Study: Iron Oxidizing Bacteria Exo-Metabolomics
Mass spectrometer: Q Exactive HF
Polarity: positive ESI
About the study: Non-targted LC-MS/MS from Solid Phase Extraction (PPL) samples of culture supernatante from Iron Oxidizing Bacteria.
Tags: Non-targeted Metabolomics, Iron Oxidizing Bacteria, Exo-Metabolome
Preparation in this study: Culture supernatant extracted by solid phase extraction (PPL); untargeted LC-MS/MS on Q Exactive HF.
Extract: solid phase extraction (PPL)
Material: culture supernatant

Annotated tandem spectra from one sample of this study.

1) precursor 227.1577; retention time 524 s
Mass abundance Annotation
86.097 1000 C5H12N+ (C7H11NS lost)
128.053 392 C6H10NS+ (C6H13N lost)
227.157 152 C12H23N2S+ (precursor)
83.086 81 C6H11+ (C6H12N2S lost)
Likely formula C12H22N2S ([M+H]+, ion C12H23N2S+).
Candidates for C12H22N2S [M+H]+, with the chance of each: N-cyclohexylpiperidine-1-carbothioamide, S=C(NC1CCCCC1)N1CCCCC1 (49%) | not listed (51%)

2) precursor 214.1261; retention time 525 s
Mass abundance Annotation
102.001 1000 C3H4NOS+ (C8H16 lost)
214.126 296 C11H20NOS+ (precursor)
57.071 257 C4H9+ (piece *CCCC)
71.086 244 C5H11+ (piece *CCCCC)
C11H19NOS, seen as [M+H]+; assigned to Octhilinone, CCCCCCCCn1sccc1=O.
Candidates for C11H19NOS [M+H]+, with the chance of each: Octhilinone, CCCCCCCCn1sccc1=O (97%) | not listed (3%)

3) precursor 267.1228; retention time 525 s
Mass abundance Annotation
107.049 1000 C7H7O+ (C7H12O4 lost)
131.086 191 C10H11+ (C4H8O5 lost)
267.122 165 C14H19O5+ (precursor)
83.050 159 C5H7O+ (C9H12O4 lost)
71.050 129 C4H7O+ (C10H12O4 lost)
101.060 59 C5H9O2+ (C9H10O3 lost)
147.081 53 C10H11O+ (C4H8O4 lost)
119.086 52 C9H11+ (C5H8O5 lost)
159.080 51 C11H11O+ (C3H8O4 lost)
234.140 45
91.055 44 C7H7+ (C7H12O5 lost)
249.163 43
Composition C14H19O5+; not identified further.

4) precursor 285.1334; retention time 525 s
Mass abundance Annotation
107.049 1000 C7H7O+ (C7H14O5 lost)
267.123 276
71.050 182 C4H7O+
83.050 132 C5H7O+
101.060 117 C5H9O2+ (C9H12O4 lost)
119.071 53 C5H11O3+ (C9H10O3 lost)
159.081 42 C11H11O+ (C3H10O5 lost)
Likely formula C14H20O6 ([M+H]+, ion C14H21O6+). Likely class: Fatty Acyls.
Candidates for C14H20O6 [M+H]+, with the chance of each: O=C(CCc1ccc(O)cc1)OCC(CO)(CO)CO (in silico) (18%) | not listed (82%)

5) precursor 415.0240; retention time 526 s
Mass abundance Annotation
167.994 1000 C7H6NS2+
141.001 763 C6H5O2S+
257.020 672 C13H9N2S2+ (C6H6O3S lost)
415.024 643 C19H15N2O3S3+ (precursor)
273.015 498
95.050 213 C6H7O+
74.097 199
241.043 196 C13H9N2OS+ (C6H6O2S2 lost)
274.023 189 C13H10N2OS2+•
248.038 185 C12H10NO3S+ (C7H5NS2 lost)
108.045 142 C6H6NO+
245.020 102 C12H9N2S2+ (C7H6O3S lost)
105.045 93 C6H5N2+
53.039 87 C4H5+
240.035 63
166.985 62
213.048 58 C12H9N2S+
198.043 53
136.022 46 C7H6NS+
Likely formula C19H14N2O3S3 ([M+H]+, ion C19H15N2O3S3+).

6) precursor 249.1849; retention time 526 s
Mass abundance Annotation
221.190 1000 C15H25O+ (CO lost)
137.096 906 C9H13O+ (C7H12O lost)
123.081 865 C8H11O+ (C8H14O lost)
249.185 814 C16H25O2+ (precursor)
151.112 792 C10H15O+ (C6H10O lost)
95.086 709 C7H11+ (C9H14O2 lost)
203.180 678 C15H23+ (CH2O2 lost)
81.070 616 C6H9+ (C10H16O2 lost)
109.101 530 C8H13+ (C8H12O2 lost)
107.086 483 C8H11+ (C8H14O2 lost)
165.127 440 C11H17O+ (C5H8O lost)
93.070 432 C7H9+ (C9H16O2 lost)
121.101 413 C9H13+ (C7H12O2 lost)
133.101 338 C10H13+ (C6H12O2 lost)
67.055 317 C5H7+ (C11H18O2 lost)
147.117 299 C11H15+ (C5H10O2 lost)
135.117 290 C10H15+ (C6H10O2 lost)
109.065 282 C7H9O+ (C9H16O lost)
69.070 250 C5H9+ (C11H16O2 lost)
119.086 246 C9H11+ (C7H14O2 lost)
149.132 246 C11H17+ (C5H8O2 lost)
213.164 239 C16H21+ (2 H2O lost)
Composition C16H25O2+; not identified further.

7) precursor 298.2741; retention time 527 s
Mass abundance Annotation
83.086 1000 C6H11+
69.071 998 C5H9+
81.070 974 C6H9+
95.086 964 C7H11+
97.102 801 C7H13+
71.086 779 C5H11+
57.071 749 C4H9+
109.102 599 C8H13+ (C10H23NO2 lost)
67.055 436 C5H7+
55.055 381 C4H7+
155.143 341 C10H19O+ (C8H17NO lost)
123.117 316 C9H15+ (C9H21NO2 lost)
111.117 303 C8H15+ (C10H21NO2 lost)
133.101 291 C10H13+ (C8H23NO2 lost)
245.226 281 C18H29+ (2 H2O + NH3 lost)
85.102 280 C6H13+
141.127 248 C9H17O+ (C9H19NO lost)
161.132 230 C12H17+ (C6H19NO2 lost)
147.117 229 C11H15+ (C7H21NO2 lost)
107.086 206 C8H11+ (C10H25NO2 lost)
93.070 204 C7H9+
119.086 194 C9H11+ (C9H25NO2 lost)
Composition C18H36NO2+; not identified further.

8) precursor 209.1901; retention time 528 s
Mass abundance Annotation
209.190 1000 C14H25O+ (precursor)
153.127 417 C10H17O+ (C4H8 lost)
95.086 311 C7H11+ (C7H14O lost)
135.117 282 C10H15+ (C4H10O lost)
125.096 271 C8H13O+ (C6H12 lost)
85.102 261 C6H13+ (C8H12O lost)
57.071 215 C4H9+ (C10H16O lost)
83.086 201 C6H11+ (C8H14O lost)
107.086 174 C8H11+ (C6H14O lost)
109.102 161 C8H13+ (C6H12O lost)
167.143 143 C11H19O+ (C3H6 lost)
111.081 112 C7H11O+ (C7H14 lost)
121.101 96 C9H13+ (C5H12O lost)
69.071 90 C5H9+ (C9H16O lost)
93.070 78 C7H9+ (C7H16O lost)
97.065 77 C6H9O+ (C8H16 lost)
59.050 77 C3H7O+ (C11H18 lost)
83.050 62 C5H7O+ (C9H18 lost)
55.055 59 C4H7+ (C10H18O lost)
191.179 56 C14H23+ (H2O lost)
85.065 53 C5H9O+ (C9H16 lost)
81.070 50 C6H9+ (C8H16O lost)
Composition C14H25O+; not identified further.
Candidates for C14H26O2 [M+H-H2O]+, with the chance of each: 2,4,7,9-Tetramethyl-5-decyne-4,7-diol, CC(C)CC(C)(O)C#CC(C)(O)CC(C)C (30%) | not listed (70%)

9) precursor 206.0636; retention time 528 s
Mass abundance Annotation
206.063 1000 C11H12NOS+ (precursor)
136.022 375 C7H6NS+ (C4H6O lost)
178.069 333 C10H12NS+ (CO lost)
152.016 198 C7H6NOS+ (C4H6 lost)
55.055 142 C4H7+ (C7H5NOS lost)
164.016 110 C8H6NOS+ (C3H6 lost)
150.037 84 C8H8NS+ (C3H4O lost)
Ion formula probably C11H12NOS+.
Candidates for C11H13NO2S [M+H-H2O]+, with the chance of each: CC(C)(O)Cn1c(=O)sc2ccccc21 (in silico) (12%) | not listed (88%)

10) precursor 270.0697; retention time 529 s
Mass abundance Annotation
270.070 1000 C14H12N3OS+ (precursor)
124.022 282 C6H6NS+ (C8H6N2O lost)
125.030 152 C6H7NS+•
93.058 94 C6H7N+•
152.017 80 C7H6NOS+ (C7H6N2 lost)
195.092 70 C13H11N2+ (CHNOS lost)
119.061 56 C7H7N2+ (C7H5NOS lost)
86.097 49
92.050 48 C6H6N+ (C8H6N2OS lost)
112.076 47
225.049 46 C13H9N2S+ (CH3NO lost)
209.095 23
151.033 21 C7H7N2S+ (C7H5NO lost)
69.070 19
242.074 18
210.102 16 C13H12N3+ (COS lost)
90.055 15
80.050 11 C5H6N+ (C9H6N2OS lost)
118.053 11
Likely formula C14H11N3OS ([M+H]+, ion C14H12N3OS+).
Candidates for C14H11N3OS [M+H]+, with the chance of each: 3-anilino-4-phenyl-1,2,4-thiadiazol-5-one, O=c1snc(Nc2ccccc2)n1-c1ccccc1 (16%) | not listed (84%)

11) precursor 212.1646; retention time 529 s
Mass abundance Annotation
86.097 1000 C5H12N+ (C7H10O2 lost)
71.086 440 C5H11+ (C7H11NO2 lost)
99.081 319 C6H11O+ (C6H11NO lost)
Composition C12H22NO2+; not identified further.

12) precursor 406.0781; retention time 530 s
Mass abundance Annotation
370.057 1000 C19H16NO3S2+ (2 H2O lost)
344.077 645
167.994 576
177.091 453 C11H13O2+
342.062 399 C18H16NO2S2+ (CH2O2 + H2O lost)
221.081 340 C12H13O4+ (C7H7NOS2 lost)
260.020 226 C13H10NOS2+ (C6H10O4 lost)
74.097 172 C4H12N+
209.064 151 C11H13O2S+ (C8H7NO3S lost)
57.071 146 C4H9+
388.067 115
207.989 93 C9H6NOS2+ (C10H14O4 lost)
231.017 81
300.014 80
310.090 65
226.032 65 C13H8NOS+ (C6H12O4S lost)
136.052 63
268.043 58 C15H10NO2S+ (C4H10O3S lost)
258.004 53
85.065 52 C5H9O+
121.029 51 C7H5O2+
149.060 49 C9H9O2+
Likely formula C19H19NO5S2 ([M+H]+, ion C19H20NO5S2+).

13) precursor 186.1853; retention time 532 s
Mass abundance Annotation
186.185 1000 C11H24NO+ (precursor)
130.159 227 C8H20N+ (C3H4O lost)
130.123 146 C7H16NO+ (C4H8 lost)
74.061 72 C3H8NO+ (C8H16 lost)
81.070 46 C6H9+ (C5H15NO lost)
57.071 43 C4H9+ (C7H15NO lost)
57.034 28 C3H5O+ (C8H19N lost)
74.097 20 C4H12N+ (C7H12O lost)
67.055 19 C5H7+ (C6H17NO lost)
56.050 16 C3H6N+ (C8H18O lost)
123.117 11 C9H15+ (C2H9NO lost)
Likely formula C11H23NO ([M+H]+, ion C11H24NO+).
Candidates for C11H23NO [M+H]+, with the chance of each: N,N-dibutylpropanamide, CCCCN(CCCC)C(=O)CC (30%) | not listed (70%)

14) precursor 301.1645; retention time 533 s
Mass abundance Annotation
107.086 1000 C8H11+ (C7H14O6 lost)
163.075 903 C10H11O2+ (C5H14O4 lost)
135.080 726 C9H11O+ (C6H14O5 lost)
181.122 573 C11H17O2+ (C4H8O4 lost)
112.076 229
209.117 166
138.037 154
113.080 143
69.071 134 C5H9+
219.278 116
167.107 98 C10H15O2+ (C5H10O4 lost)
191.106 94 C12H15O2+ (C3H10O4 lost)
241.144 84 C13H21O4+ (C2H4O2 lost)
117.070 83 C9H9+ (C6H16O6 lost)
81.070 66 C6H9+
195.102 58 C11H15O3+ (C4H10O3 lost)
57.071 57 C4H9+
93.070 50 C7H9+
134.060 47
165.978 46
79.055 45 C6H7+
109.101 40 C8H13+ (C7H12O6 lost)
Likely formula C15H24O6 ([M+H]+, ion C15H25O6+).

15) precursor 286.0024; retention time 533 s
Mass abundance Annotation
239.997 1000 C10H10NS3+ (CH2O2 lost)
167.994 726 C7H6NS2+ (C4H6O2S lost)
198.958 712 C7H5NS3+•
199.966 409 C7H6NS3+ (C4H6O2 lost)
286.002 324 C11H12NO2S3+ (precursor)
130.159 275
73.011 238 C3H5S+
268.227 186
166.986 90
165.978 89 C7H4NS2+ (C4H8O2S lost)
240.232 87
267.992 71 C11H10NOS3+ (H2O lost)
139.075 65
57.071 59
111.081 50
128.144 41
Likely formula C11H11NO2S3 ([M+H]+, ion C11H12NO2S3+). Likely class: Benzothiazoles.

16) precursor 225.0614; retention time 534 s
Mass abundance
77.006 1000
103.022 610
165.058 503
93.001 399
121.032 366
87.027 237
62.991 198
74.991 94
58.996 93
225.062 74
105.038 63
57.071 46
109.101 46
No confident match or formula.

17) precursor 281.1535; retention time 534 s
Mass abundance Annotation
131.086 1000 C10H11+ (C9H10O2 lost)
281.153 250 C19H21O2+ (precursor)
91.055 232 C7H7+ (C12H14O2 lost)
207.117 173 C16H15+ (C3H6O2 lost)
195.117 169 C15H15+ (C4H6O2 lost)
222.140 167 C17H18+•
237.164 142 C18H21+ (CO2 lost)
208.125 86
193.101 86 C15H13+ (C4H8O2 lost)
116.062 84
209.132 77 C16H17+ (C3H4O2 lost)
145.101 70 C11H13+ (C8H8O2 lost)
220.125 69
129.070 63 C10H9+ (C9H12O2 lost)
107.086 52 C8H11+ (C11H10O2 lost)
235.148 43 C18H19+ (CH2O2 lost)
Composition C19H21O2+; not identified further.

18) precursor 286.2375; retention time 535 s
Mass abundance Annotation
130.159 1000 C8H20N+ (C8H12O3 lost)
268.227 702
240.232 313 C15H30NO+ (CH2O2 lost)
139.075 245 C8H11O2+ (C8H21NO lost)
111.081 179 C7H11O+ (C9H21NO2 lost)
57.071 170 C4H9+
128.143 53 C8H18N+ (C8H14O3 lost)
83.086 52 C6H11+
286.238 45 C16H32NO3+ (precursor)
Likely formula C16H31NO3 ([M+H]+, ion C16H32NO3+). Likely class: Fatty Acyls.
Candidates for C16H31NO3 [M+H]+, with the chance of each: CCCCN(CCCC)C(=O)CCCCCCC(=O)O (in silico) (14%) | 8-(octylamino)-8-oxooctanoic acid, CCCCCCCCNC(=O)CCCCCCC(=O)O (5%) | not listed (81%)

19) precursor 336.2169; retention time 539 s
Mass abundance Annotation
86.097 1000 C5H12N+
292.227 410
134.060 182 C8H8NO+
112.076 166 C6H10NO+
194.115 113
318.205 105
84.081 84 C5H10N+
207.138 62 C13H19O2+ (C6H11NO2 lost)
208.131 55
74.097 44 C4H12N+
Composition C19H30NO4+; not identified further.

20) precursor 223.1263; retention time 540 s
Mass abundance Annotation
150.037 1000 C8H8NS+ (C4H11N lost)
108.081 914 C7H10N+ (C5H9NS lost)
223.127 124 C12H19N2S+ (precursor)
57.071 95 C4H9+ (C8H10N2S lost)
93.058 85
135.064 82
116.053 53 C5H10NS+ (C7H9N lost)
109.011 40 C6H5S+ (C6H14N2 lost)
Likely formula C12H18N2S ([M+H]+, ion C12H19N2S+). Likely class: Benzene and substituted derivatives.
Candidates for C12H18N2S [M+H]+, with the chance of each: 1-methyl-3-(2-methylpropyl)-1-phenylthiourea, CC(C)CNC(=S)N(C)c1ccccc1 (10%) | 3-butyl-1-methyl-1-phenylthiourea, CCCCNC(=S)N(C)c1ccccc1 (5%) | not listed (85%)

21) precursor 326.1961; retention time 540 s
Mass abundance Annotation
164.071 1000 C9H10NO2+ (C8H18O3 lost)
89.060 307
120.045 144 C7H6NO+
74.097 88 C4H12N+
57.071 87 C4H9+
151.096 67 C6H15O4+ (C11H13NO lost)
133.086 57
83.086 47 C6H11+
72.045 46 C3H6NO+
101.096 44 C6H13O+
Likely formula C17H27NO5 ([M+H]+, ion C17H28NO5+).
Candidates for C17H27NO5 [M+H]+, with the chance of each: CCCCOCCOCCOCCOC(=O)Nc1ccccc1 (in silico) (10%) | not listed (90%)

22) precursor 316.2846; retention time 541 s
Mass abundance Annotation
95.086 1000 C7H11+
81.070 982 C6H9+
57.071 967 C4H9+
71.086 912 C5H11+
69.070 834 C5H9+
83.086 800 C6H11+
97.102 682 C7H13+
109.102 604 C8H13+
106.087 585
88.076 420
67.055 419 C5H7+
85.102 364 C6H13+
123.117 347 C9H15+ (C9H23NO3 lost)
141.127 325 C9H17O+ (C9H21NO2 lost)
55.055 308 C4H7+
245.226 302
155.143 297 C10H19O+ (C8H19NO2 lost)
133.101 267 C10H13+ (C8H25NO3 lost)
263.237 230
121.101 225 C9H13+ (C9H25NO3 lost)
93.070 223 C7H9+
111.117 220 C8H15+
Composition C18H38NO3+; not identified further.

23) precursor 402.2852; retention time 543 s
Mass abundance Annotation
141.127 1000 C9H17O+
74.097 913 C4H12N+
295.227 618 C18H31O3+ (C3H9NO3 lost)
277.216 613 C18H29O2+ (C3H11NO4 lost)
71.086 476 C5H11+
99.081 472 C6H11O+
81.070 433 C6H9+
67.055 418 C5H7+
90.055 415 C3H8NO2+
95.086 413 C7H11+
93.070 334 C7H9+
121.101 301 C9H13+
107.086 288 C8H11+
169.123 287 C10H17O2+
72.045 253 C3H6NO+
69.071 250 C5H9+
109.102 247 C8H13+
113.096 221 C7H13O+
57.071 218 C4H9+
135.117 212 C10H15+
79.055 200 C6H7+
163.112 196 C11H15O+
Composition C21H40NO6+; not identified further.

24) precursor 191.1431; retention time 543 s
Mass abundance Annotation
191.143 1000 C13H19O+ (precursor)
163.112 575 C11H15O+ (C2H4 lost)
57.071 363 C4H9+ (C9H10O lost)
135.117 68 C10H15+ (C3H4O lost)
167.977 41
107.049 37 C7H7O+ (C6H12 lost)
135.080 35 C9H11O+ (C4H8 lost)
117.070 33 C9H9+ (C4H10O lost)
139.982 33
121.101 33 C9H13+ (C4H6O lost)
107.086 27 C8H11+ (C5H8O lost)
Composition C13H19O+; not identified further.

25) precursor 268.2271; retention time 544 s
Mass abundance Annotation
99.081 1000 C6H11O+ (C10H19NO lost)
71.086 877 C5H11+ (C11H19NO2 lost)
141.091 352 C8H13O2+ (C8H17N lost)
95.086 258 C7H11+ (C9H19NO2 lost)
251.201 249 C16H27O2+ (NH3 lost)
135.117 228 C10H15+ (C6H15NO2 lost)
81.070 210 C6H9+ (C10H21NO2 lost)
67.055 171 C5H7+
153.127 156 C10H17O+ (C6H13NO lost)
109.102 154 C8H13+ (C8H17NO2 lost)
119.086 117 C9H11+ (C7H19NO2 lost)
127.112 94 C8H15O+ (C8H15NO lost)
93.070 91 C7H9+ (C9H21NO2 lost)
137.096 78 C9H13O+ (C7H17NO lost)
107.086 71 C8H11+ (C8H19NO2 lost)
233.190 61 C16H25O+ (H2O + NH3 lost)
69.071 59 C5H9+ (C11H21NO2 lost)
134.060 55
79.055 50 C6H7+ (C10H23NO2 lost)
121.101 45 C9H13+ (C7H17NO2 lost)
Composition C16H30NO2+; not identified further.
